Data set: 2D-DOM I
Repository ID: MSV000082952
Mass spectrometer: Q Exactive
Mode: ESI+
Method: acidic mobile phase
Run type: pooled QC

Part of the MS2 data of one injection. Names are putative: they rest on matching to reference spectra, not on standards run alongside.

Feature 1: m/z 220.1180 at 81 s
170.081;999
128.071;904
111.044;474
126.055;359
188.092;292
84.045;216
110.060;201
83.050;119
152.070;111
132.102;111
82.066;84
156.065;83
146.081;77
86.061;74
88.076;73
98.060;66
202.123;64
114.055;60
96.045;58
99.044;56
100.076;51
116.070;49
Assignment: C9H18NO5+; most likely C9H17NO5 as [M+H]+. No structure assigned. Class: Organooxygen compounds.
Annotated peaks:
- 188.092 C8H14NO4+ (CH4O lost)
- 170.081 C8H12NO3+ (CH6O2 lost)
- 156.065 C7H10NO3+ (C2H8O2 lost)
- 152.070 C8H10NO2+ (CH8O3 lost)
- 146.081 C6H12NO3+ (C3H6O2 lost)
- 132.102 C6H14NO2+ (C3H4O3 lost)
- 128.071 C6H10NO2+ (C3H8O3 lost)
- 126.055 C6H8NO2+ (C3H10O3 lost)
- 116.070 C5H10NO2+
- 114.055 C5H8NO2+
- 111.044 C6H7O2+
- 110.060 C6H8NO+
- 100.076 C5H10NO+
- 99.044 C5H7O2+
- 98.060 C5H8NO+
- 96.045 C5H6NO+
- 88.076 C4H10NO+
- 86.061 C4H8NO+
- 84.045 C4H6NO+
- 83.050 C5H7O+
- 82.066 C5H8N+

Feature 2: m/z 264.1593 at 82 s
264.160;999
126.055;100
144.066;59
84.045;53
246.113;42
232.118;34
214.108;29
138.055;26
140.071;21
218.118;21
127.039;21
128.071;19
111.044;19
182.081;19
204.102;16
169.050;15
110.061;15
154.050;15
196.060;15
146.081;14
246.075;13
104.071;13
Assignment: Best ion formula, uncertain: C15H22NO3+.
Annotated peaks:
- 264.160 C15H22NO3+ precursor
- 218.118 C13H16NO2+ (C2H6O lost)
- 204.102 C12H14NO2+ (C3H8O lost)
- 182.081 C9H12NO3+ (C6H10 lost)
- 154.050 C7H8NO3+
- 146.081 C6H12NO3+
- 144.066 C6H10NO3+
- 140.071 C7H10NO2+
- 138.055 C7H8NO2+
- 128.071 C6H10NO2+
- 127.039 C6H7O3+
- 126.055 C6H8NO2+
- 111.044 C6H7O2+
- 110.061 C6H8NO+
- 104.071 C4H10NO2+
- 84.045 C4H6NO+

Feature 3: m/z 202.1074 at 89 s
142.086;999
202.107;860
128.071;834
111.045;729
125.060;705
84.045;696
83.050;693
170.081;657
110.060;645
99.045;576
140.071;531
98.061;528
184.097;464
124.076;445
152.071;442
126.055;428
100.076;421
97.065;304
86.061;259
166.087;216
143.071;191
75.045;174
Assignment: The ion is C9H16NO4+.
Annotated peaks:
- 202.107 C9H16NO4+ precursor
- 184.097 C9H14NO3+ (H2O lost)
- 170.081 C8H12NO3+ (CH4O lost)
- 166.087 C9H12NO2+ (2 H2O lost)
- 152.071 C8H10NO2+ (CH6O2 lost)
- 143.071 C7H11O3+ (C2H5NO lost)
- 142.086 C7H12NO2+ (C2H4O2 lost)
- 140.071 C7H10NO2+ (C2H6O2 lost)
- 128.071 C6H10NO2+ (C3H6O2 lost)
- 126.055 C6H8NO2+ (C3H8O2 lost)
- 125.060 C7H9O2+ (C2H7NO2 lost)
- 124.076 C7H10NO+ (C2H6O3 lost)
- 111.045 C6H7O2+ (C3H9NO2 lost)
- 110.060 C6H8NO+ (C3H8O3 lost)
- 100.076 C5H10NO+
- 99.045 C5H7O2+
- 98.061 C5H8NO+
- 97.065 C6H9O+
- 86.061 C4H8NO+
- 84.045 C4H6NO+
- 83.050 C5H7O+
- 75.045 C3H7O2+

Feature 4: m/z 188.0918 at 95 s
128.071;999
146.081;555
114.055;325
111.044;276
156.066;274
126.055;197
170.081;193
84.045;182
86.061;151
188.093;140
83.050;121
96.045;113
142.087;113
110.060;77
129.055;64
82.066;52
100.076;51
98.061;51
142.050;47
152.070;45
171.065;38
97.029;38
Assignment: The ion is C8H14NO4+. Class: Organooxygen compounds.
Annotated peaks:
- 188.093 C8H14NO4+ precursor
- 170.081 C8H12NO3+ (H2O lost)
- 156.066 C7H10NO3+ (CH4O lost)
- 152.070 C8H10NO2+ (2 H2O lost)
- 146.081 C6H12NO3+ (C2H2O lost)
- 142.087 C7H12NO2+ (CH2O2 lost)
- 142.050 C6H8NO3+ (C2H6O lost)
- 129.055 C6H9O3+ (C2H5NO lost)
- 128.071 C6H10NO2+ (C2H4O2 lost)
- 126.055 C6H8NO2+ (C2H6O2 lost)
- 114.055 C5H8NO2+ (C3H6O2 lost)
- 111.044 C6H7O2+ (C2H7NO2 lost)
- 110.060 C6H8NO+ (C2H6O3 lost)
- 100.076 C5H10NO+ (C3H4O3 lost)
- 98.061 C5H8NO+ (C3H6O3 lost)
- 96.045 C5H6NO+ (C3H8O3 lost)
- 86.061 C4H8NO+
- 84.045 C4H6NO+
- 83.050 C5H7O+
- 82.066 C5H8N+

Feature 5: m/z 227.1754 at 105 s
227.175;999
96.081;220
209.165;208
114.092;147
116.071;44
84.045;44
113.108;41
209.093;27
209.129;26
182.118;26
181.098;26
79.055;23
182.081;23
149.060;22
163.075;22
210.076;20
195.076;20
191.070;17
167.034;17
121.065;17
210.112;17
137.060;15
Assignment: The ion is C12H23N2O2+.
Annotated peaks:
- 227.175 C12H23N2O2+ precursor
- 209.165 C12H21N2O+ (H2O lost)
- 182.118 C10H16NO2+ (C2H7N lost)
- 121.065 C8H9O+
- 116.071 C5H10NO2+
- 114.092 C6H12NO+
- 113.108 C6H13N2+
- 96.081 C6H10N+
- 84.045 C4H6NO+
- 79.055 C6H7+

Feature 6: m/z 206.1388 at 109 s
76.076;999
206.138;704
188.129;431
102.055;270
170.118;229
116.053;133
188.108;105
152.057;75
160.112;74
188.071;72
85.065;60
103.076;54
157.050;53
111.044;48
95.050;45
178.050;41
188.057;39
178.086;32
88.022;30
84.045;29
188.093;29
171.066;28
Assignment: C9H19NO4, [M+H]+: Dexpanthenol or an isomer (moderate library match). C(O)C(C)(C)C(O)C(=O)NCCCO.
Annotated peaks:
- 206.138 C9H20NO4+ precursor
- 188.129 C9H18NO3+ (H2O lost)
- 170.118 C9H16NO2+ (2 H2O lost)
- 103.076 C5H11O2+
- 102.055 C4H8NO2+
- 95.050 C6H7O+
- 85.065 C5H9O+
- 84.045 C4H6NO+
- 76.076 C3H10NO+

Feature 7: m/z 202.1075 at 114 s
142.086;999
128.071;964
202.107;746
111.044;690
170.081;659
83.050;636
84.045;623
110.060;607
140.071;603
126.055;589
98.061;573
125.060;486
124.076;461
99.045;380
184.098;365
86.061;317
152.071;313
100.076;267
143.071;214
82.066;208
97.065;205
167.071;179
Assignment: The ion is C9H16NO4+.
Annotated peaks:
- 202.107 C9H16NO4+ precursor
- 184.098 C9H14NO3+ (H2O lost)
- 170.081 C8H12NO3+ (CH4O lost)
- 167.071 C9H11O3+ (H2O + NH3 lost)
- 152.071 C8H10NO2+ (CH6O2 lost)
- 143.071 C7H11O3+ (C2H5NO lost)
- 142.086 C7H12NO2+ (C2H4O2 lost)
- 140.071 C7H10NO2+ (C2H6O2 lost)
- 128.071 C6H10NO2+ (C3H6O2 lost)
- 126.055 C6H8NO2+ (C3H8O2 lost)
- 125.060 C7H9O2+ (C2H7NO2 lost)
- 124.076 C7H10NO+ (C2H6O3 lost)
- 111.044 C6H7O2+ (C3H9NO2 lost)
- 110.060 C6H8NO+ (C3H8O3 lost)
- 100.076 C5H10NO+
- 99.045 C5H7O2+
- 98.061 C5H8NO+
- 97.065 C6H9O+
- 86.061 C4H8NO+
- 84.045 C4H6NO+
- 83.050 C5H7O+
- 82.066 C5H8N+

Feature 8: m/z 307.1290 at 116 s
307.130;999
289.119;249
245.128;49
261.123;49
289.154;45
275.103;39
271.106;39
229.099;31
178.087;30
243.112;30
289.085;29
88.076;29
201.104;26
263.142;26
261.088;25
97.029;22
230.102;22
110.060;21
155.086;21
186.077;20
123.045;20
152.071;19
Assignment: The ion is C15H19N2O5+.
Annotated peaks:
- 307.130 C15H19N2O5+ precursor
- 289.119 C15H17N2O4+ (H2O lost)
- 275.103 C14H15N2O4+ (CH4O lost)
- 261.123 C14H17N2O3+ (CH2O2 lost)
- 261.088 C13H13N2O4+ (C2H6O lost)
- 245.128 C14H17N2O2+ (CH2O3 lost)
- 230.102 C10H16NO5+ (C5H3N lost)
- 229.099 C13H13N2O2+ (C2H6O3 lost)
- 201.104 C12H13N2O+
- 186.077 C8H12NO4+
- 178.087 C10H12NO2+
- 155.086 C12H11+
- 152.071 C8H10NO2+
- 123.045 C7H7O2+
- 110.060 C6H8NO+
- 97.029 C5H5O2+
- 88.076 C4H10NO+

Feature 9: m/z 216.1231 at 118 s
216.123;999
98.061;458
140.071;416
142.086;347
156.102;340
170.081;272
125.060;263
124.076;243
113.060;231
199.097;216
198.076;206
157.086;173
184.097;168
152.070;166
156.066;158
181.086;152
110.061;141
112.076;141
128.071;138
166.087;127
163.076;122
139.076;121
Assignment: The ion is C10H18NO4+.
Annotated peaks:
- 216.123 C10H18NO4+ precursor
- 199.097 C10H15O4+ (NH3 lost)
- 184.097 C9H14NO3+ (CH4O lost)
- 181.086 C10H13O3+ (H2O + NH3 lost)
- 170.081 C8H12NO3+ (C2H6O lost)
- 166.087 C9H12NO2+ (CH6O2 lost)
- 163.076 C10H11O2+ (2 H2O + NH3 lost)
- 157.086 C8H13O3+ (C2H5NO lost)
- 156.102 C8H14NO2+ (C2H4O2 lost)
- 156.066 C7H10NO3+ (C3H8O lost)
- 152.070 C8H10NO2+ (C2H8O2 lost)
- 142.086 C7H12NO2+ (C3H6O2 lost)
- 140.071 C7H10NO2+ (C3H8O2 lost)
- 139.076 C8H11O2+ (C2H7NO2 lost)
- 128.071 C6H10NO2+ (C4H8O2 lost)
- 125.060 C7H9O2+ (C3H9NO2 lost)
- 124.076 C7H10NO+ (C3H8O3 lost)
- 113.060 C6H9O2+
- 112.076 C6H10NO+
- 110.061 C6H8NO+
- 98.061 C5H8NO+

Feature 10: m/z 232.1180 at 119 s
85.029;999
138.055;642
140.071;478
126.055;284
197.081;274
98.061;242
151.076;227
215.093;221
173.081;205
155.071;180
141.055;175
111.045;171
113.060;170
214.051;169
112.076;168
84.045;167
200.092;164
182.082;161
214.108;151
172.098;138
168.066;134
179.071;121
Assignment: The ion is C10H18NO5+.
Annotated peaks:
- 215.093 C10H15O5+ (NH3 lost)
- 214.108 C10H16NO4+ (H2O lost)
- 200.092 C9H14NO4+ (CH4O lost)
- 197.081 C10H13O4+ (H2O + NH3 lost)
- 182.082 C9H12NO3+ (CH6O2 lost)
- 179.071 C10H11O3+ (2 H2O + NH3 lost)
- 173.081 C8H13O4+ (C2H5NO lost)
- 172.098 C8H14NO3+ (C2H4O2 lost)
- 168.066 C8H10NO3+ (C2H8O2 lost)
- 155.071 C8H11O3+ (C2H7NO2 lost)
- 151.076 C9H11O2+ (CH7NO3 lost)
- 141.055 C7H9O3+ (C3H9NO2 lost)
- 140.071 C7H10NO2+ (C3H8O3 lost)
- 138.055 C7H8NO2+ (C3H10O3 lost)
- 126.055 C6H8NO2+
- 113.060 C6H9O2+
- 112.076 C6H10NO+
- 111.045 C6H7O2+
- 98.061 C5H8NO+
- 85.029 C4H5O2+
- 84.045 C4H6NO+

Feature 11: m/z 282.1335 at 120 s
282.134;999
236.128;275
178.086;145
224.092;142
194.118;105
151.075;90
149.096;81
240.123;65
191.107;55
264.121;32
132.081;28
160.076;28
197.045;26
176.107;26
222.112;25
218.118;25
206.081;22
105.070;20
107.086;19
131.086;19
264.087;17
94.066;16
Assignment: C14H20NO5+; most likely C14H19NO5 as [M+H]+. No structure assigned.
Annotated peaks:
- 282.134 C14H20NO5+ precursor
- 240.123 C12H18NO4+ (C2H2O lost)
- 236.128 C13H18NO3+ (CH2O2 lost)
- 224.092 C11H14NO4+ (C3H6O lost)
- 218.118 C13H16NO2+ (CH2O2 + H2O lost)
- 206.081 C11H12NO3+ (C3H8O2 lost)
- 197.045 C9H9O5+ (C5H11N lost)
- 194.118 C11H16NO2+ (C3H4O3 lost)
- 191.107 C12H15O2+ (C2H5NO3 lost)
- 178.086 C10H12NO2+
- 176.107 C11H14NO+
- 160.076 C10H10NO+
- 151.075 C9H11O2+
- 149.096 C10H13O+
- 132.081 C9H10N+
- 131.086 C10H11+
- 107.086 C8H11+
- 105.070 C8H9+
- 94.066 C6H8N+
Ranked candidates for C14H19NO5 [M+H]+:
- CC(=O)C=CC=C(C)C1CNC(C(=O)O)C1CC(=O)O (in silico): 0.22
- not listed: 0.78

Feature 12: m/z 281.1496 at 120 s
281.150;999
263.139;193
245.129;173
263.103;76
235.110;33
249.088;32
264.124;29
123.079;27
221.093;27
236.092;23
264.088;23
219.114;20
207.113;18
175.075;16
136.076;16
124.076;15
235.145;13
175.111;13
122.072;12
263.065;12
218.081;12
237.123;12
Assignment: The ion is C14H21N2O4+.
Annotated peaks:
- 281.150 C14H21N2O4+ precursor
- 264.124 C14H18NO4+ (NH3 lost)
- 263.139 C14H19N2O3+ (H2O lost)
- 245.129 C14H17N2O2+ (2 H2O lost)
- 236.092 C12H14NO4+ (C2H7N lost)
- 235.145 C13H19N2O2+ (CH2O2 lost)
- 221.093 C11H13N2O3+ (C3H8O lost)
- 219.114 C12H15N2O2+ (C2H6O2 lost)
- 218.081 C12H12NO3+ (C2H9NO lost)
- 207.113 C11H15N2O2+ (C3H6O2 lost)
- 175.111 C12H15O+
- 175.075 C11H11O2+
- 136.076 C8H10NO+
- 124.076 C7H10NO+
Ranked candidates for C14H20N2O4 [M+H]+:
- NCCCC(NC(Cc1ccccc1)C(=O)O)C(=O)O: 0.15
- 2,5-bis(propylamino)terephthalic acid, CCCNc1cc(C(=O)O)c(NCCC)cc1C(=O)O: 0.09
- not listed: 0.76
